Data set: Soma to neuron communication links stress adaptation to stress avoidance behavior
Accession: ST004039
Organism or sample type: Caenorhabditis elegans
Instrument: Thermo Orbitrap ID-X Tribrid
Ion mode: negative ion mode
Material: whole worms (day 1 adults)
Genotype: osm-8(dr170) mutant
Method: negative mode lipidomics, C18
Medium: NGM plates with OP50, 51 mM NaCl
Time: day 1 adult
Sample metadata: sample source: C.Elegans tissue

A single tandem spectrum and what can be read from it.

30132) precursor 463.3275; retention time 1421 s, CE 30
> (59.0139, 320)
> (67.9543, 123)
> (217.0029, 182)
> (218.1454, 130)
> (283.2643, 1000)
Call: Composition C24H47O8-; not identified further. Another ion of the same compound would help confirm this.
Peak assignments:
59.0139: C2H3O2-
283.2643: C18H35O2- loss of C6H12O6
